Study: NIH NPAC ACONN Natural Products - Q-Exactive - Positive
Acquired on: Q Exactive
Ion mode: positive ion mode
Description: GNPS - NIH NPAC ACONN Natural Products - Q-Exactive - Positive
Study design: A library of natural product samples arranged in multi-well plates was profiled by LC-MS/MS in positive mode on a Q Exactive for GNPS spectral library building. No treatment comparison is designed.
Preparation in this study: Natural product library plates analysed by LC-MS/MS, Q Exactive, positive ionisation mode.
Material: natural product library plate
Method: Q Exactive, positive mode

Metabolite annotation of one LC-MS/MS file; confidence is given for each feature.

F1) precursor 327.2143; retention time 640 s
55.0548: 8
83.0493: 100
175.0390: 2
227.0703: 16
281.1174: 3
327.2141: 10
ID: Not annotated.

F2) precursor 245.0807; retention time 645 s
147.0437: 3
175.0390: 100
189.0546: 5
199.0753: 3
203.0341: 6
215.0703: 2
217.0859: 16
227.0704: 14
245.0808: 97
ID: Ion C14H13O4+, likely [M+H]+ of C14H12O4; structure open. Class: Coumarins and derivatives.
Peak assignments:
  175.0390 C10H7O3+ (C4H6O lost)
  189.0546 C11H9O3+ (C3H4O lost)
  203.0341 C11H7O4+ (C3H6 lost)
  217.0859 C13H13O3+ (CO lost)
  227.0704 C14H11O3+ (H2O lost)
  245.0808 C14H13O4+ (precursor)

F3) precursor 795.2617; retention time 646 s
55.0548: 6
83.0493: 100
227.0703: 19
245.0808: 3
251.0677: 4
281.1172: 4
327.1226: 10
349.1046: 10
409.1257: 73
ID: Composition C42H44NaO14+; not identified further. Class: Coumarins and derivatives.
Peak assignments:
  55.0548 C4H7+
  83.0493 C5H7O+
  227.0703 C14H11O3+
  281.1172 C18H17O3+
  327.1226 C19H19O5+
  349.1046 C19H18NaO5+
  409.1257 C21H22NaO7+

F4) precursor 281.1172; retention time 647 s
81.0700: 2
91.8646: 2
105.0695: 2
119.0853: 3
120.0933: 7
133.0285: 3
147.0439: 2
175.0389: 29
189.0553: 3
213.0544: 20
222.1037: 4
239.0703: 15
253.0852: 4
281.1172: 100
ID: Composition C18H17O3+; not identified further.
Peak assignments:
  81.0700 C6H9+
  105.0695 C8H9+
  119.0853 C9H11+
  120.0933 C9H12+•
  133.0285 C8H5O2+
  147.0439 C9H7O2+
  175.0389 C10H7O3+
  189.0553 C11H9O3+ (C7H8 lost)
  213.0544 C13H9O3+ (C5H8 lost)
  222.1037 C16H14O+•
  239.0703 C15H11O3+ (C3H6 lost)
  253.0852 C16H13O3+ (C2H4 lost)
  281.1172 C18H17O3+ (precursor)

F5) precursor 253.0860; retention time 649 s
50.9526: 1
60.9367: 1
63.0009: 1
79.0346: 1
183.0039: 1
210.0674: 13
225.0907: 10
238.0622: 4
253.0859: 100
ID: Composition C16H13O3+; not identified further.
Peak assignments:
  210.0674 C14H10O2+•
  225.0907 C15H13O2+ (CO lost)
  238.0622 C15H10O3+•
  253.0859 C16H13O3+ (precursor)

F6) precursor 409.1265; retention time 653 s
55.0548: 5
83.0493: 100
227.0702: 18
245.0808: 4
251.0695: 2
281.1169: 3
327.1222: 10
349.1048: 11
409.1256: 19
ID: Ion C21H22NaO7+, likely [M+Na]+ of C21H22O7; structure open. Class: Coumarins and derivatives.
Peak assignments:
  55.0548 C4H7+
  83.0493 C5H7O+
  227.0702 C14H11O3+
  327.1222 C19H19O5+ (C2H3NaO2 lost)
  349.1048 C19H18NaO5+ (C2H4O2 lost)
  409.1256 C21H22NaO7+ (precursor)
Possible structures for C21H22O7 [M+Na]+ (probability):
  CC=C(C)C(=O)OC1C(OC(C)=O)c2c(ccc3ccc(=O)oc23)OC1(C)C, p=0.27
  Samidin, CC(=O)OC1c2c(ccc3ccc(=O)oc23)OC(C)(C)C1OC(=O)C=C(C)C, p=0.22
  CC=C(C)C(=O)OC1C(=O)Oc2c(ccc3c2C=CC(C)(C)O3)C1OC(C)=O, p=0.05
  Isosamidin, CC(=O)OC1C(OC(=O)C=C(C)C)c2c(ccc3ccc(=O)oc23)OC1(C)C, p=0.04
  none of these, p=0.42

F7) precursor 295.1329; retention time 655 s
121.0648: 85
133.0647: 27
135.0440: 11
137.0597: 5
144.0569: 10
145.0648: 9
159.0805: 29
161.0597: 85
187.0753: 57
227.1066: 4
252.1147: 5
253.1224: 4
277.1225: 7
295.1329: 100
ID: [M+H]+, C19H18O3, COc1ccc(C=CC(=O)C=Cc2ccc(OC)cc2)cc1, 1,5-bis(4-methoxyphenyl)penta-1,4-dien-3-one [level 2].
Peak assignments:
  121.0648 C8H9O+
  133.0647 C9H9O+ (*C=Cc1ccc(OC)cc1)
  135.0440 C8H7O2+
  137.0597 C8H9O2+
  144.0569 C10H8O+•
  145.0648 C10H9O+
  159.0805 C11H11O+
  161.0597 C10H9O2+ (*C(=O)C=Cc1ccc(OC)cc1)
  187.0753 C12H11O2+ (*C=CC(=O)C=Cc1ccc(OC)cc1)
  227.1066 C15H15O2+ (C4H4O lost)
  253.1224 C17H17O2+ (C2H2O lost)
  277.1225 C19H17O2+ (H2O lost)
  295.1329 C19H19O3+ (precursor)

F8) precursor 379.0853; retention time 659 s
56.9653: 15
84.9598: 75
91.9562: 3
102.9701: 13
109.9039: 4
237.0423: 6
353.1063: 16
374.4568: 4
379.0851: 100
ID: Unknown.
